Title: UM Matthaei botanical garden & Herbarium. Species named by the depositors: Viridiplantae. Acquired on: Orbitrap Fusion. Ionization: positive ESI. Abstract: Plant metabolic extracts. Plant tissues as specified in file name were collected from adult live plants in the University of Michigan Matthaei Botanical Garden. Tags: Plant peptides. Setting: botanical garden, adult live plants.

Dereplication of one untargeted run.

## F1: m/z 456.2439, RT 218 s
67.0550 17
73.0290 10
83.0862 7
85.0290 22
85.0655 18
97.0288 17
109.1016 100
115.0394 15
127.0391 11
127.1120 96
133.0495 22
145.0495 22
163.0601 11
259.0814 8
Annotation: C19H38NO11+; most likely C19H34O11 as [M+NH4]+. No structure assigned. Estimated probability 0.94.
Peak formulas, by exact mass: 163.0601 C6H11O5+ | 145.0495 C6H9O4+ | 133.0495 C5H9O4+ | 127.1120 C8H15O+ | 127.0391 C6H7O3+ | 115.0394 C5H7O3+ | 109.1016 C8H13+ | 97.0288 C5H5O2+ | 85.0655 C5H9O+ | 85.0290 C4H5O2+ | 83.0862 C6H11+ | 73.0290 C3H5O2+ | 67.0550 C5H7+

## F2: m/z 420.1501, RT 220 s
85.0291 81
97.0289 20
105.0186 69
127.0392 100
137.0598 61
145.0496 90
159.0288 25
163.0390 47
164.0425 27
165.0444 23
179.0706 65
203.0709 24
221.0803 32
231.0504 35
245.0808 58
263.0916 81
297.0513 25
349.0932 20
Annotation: C17H26NO11+; most likely C17H22O11 as [M+NH4]+. No structure assigned. Estimated probability 0.97.
Peak formulas, by exact mass: 349.0932 C17H17O8+ | 263.0916 C14H15O5+ | 245.0808 C14H13O4+ | 231.0504 C9H11O7+ | 221.0803 C12H13O4+ | 203.0709 C12H11O3+ | 179.0706 C10H11O3+ | 163.0390 C9H7O3+ | 159.0288 C6H7O5+ | 145.0496 C6H9O4+ | 137.0598 C8H9O2+ | 127.0392 C6H7O3+ | 105.0186 C3H5O4+ | 97.0289 C5H5O2+ | 85.0291 C4H5O2+
Structure candidates for C17H22O11 [M+NH4]+, most likely first: O=C(O)CC(=O)OCC1OC(OCCc2ccc(O)c(O)c2)C(O)C(O)C1O (in silico) 0.13 | none of these 0.87

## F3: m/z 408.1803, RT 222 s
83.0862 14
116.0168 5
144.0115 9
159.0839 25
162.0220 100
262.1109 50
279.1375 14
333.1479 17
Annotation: C16H30N3O7S+; most likely C16H29N3O7S as [M+H]+. No structure assigned. Estimated probability 1.00.
Peak formulas, by exact mass: 333.1479 C14H25N2O5S+ | 279.1375 C11H23N2O4S+ | 262.1109 C11H20NO4S+ | 162.0220 C5H8NO3S+ | 159.0839 C8H15OS+ | 144.0115 C5H6NO2S+ | 116.0168 C4H6NOS+ | 83.0862 C6H11+
Structure candidates for C16H29N3O7S [M+H]+, most likely first: CCCC(CCO)SCC(NC(=O)CCC(N)C(=O)O)C(=O)NCC(=O)O 0.30 | none of these 0.70

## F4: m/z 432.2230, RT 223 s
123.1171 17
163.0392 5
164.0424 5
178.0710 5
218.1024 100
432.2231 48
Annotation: Level 4: C20H34NO9+.
Peak formulas, by exact mass: 432.2231 C20H34NO9+ precursor | 218.1024 C9H16NO5+ | 178.0710 C6H12NO5+ | 163.0392 C9H7O3+ | 123.1171 C9H15+

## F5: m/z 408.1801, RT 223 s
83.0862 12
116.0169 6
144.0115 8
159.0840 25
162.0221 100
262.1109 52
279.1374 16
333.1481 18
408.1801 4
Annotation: C16H30N3O7S+; most likely C16H29N3O7S as [M+H]+. No structure assigned. Estimated probability 1.00.
Peak formulas, by exact mass: 408.1801 C16H30N3O7S+ precursor | 333.1481 C14H25N2O5S+ | 279.1374 C11H23N2O4S+ | 262.1109 C11H20NO4S+ | 162.0221 C5H8NO3S+ | 159.0840 C8H15OS+ | 144.0115 C5H6NO2S+ | 116.0169 C4H6NOS+ | 83.0862 C6H11+
Structure candidates for C16H29N3O7S [M+H]+, most likely first: CCCC(CCO)SCC(NC(=O)CCC(N)C(=O)O)C(=O)NCC(=O)O 0.30 | none of these 0.70
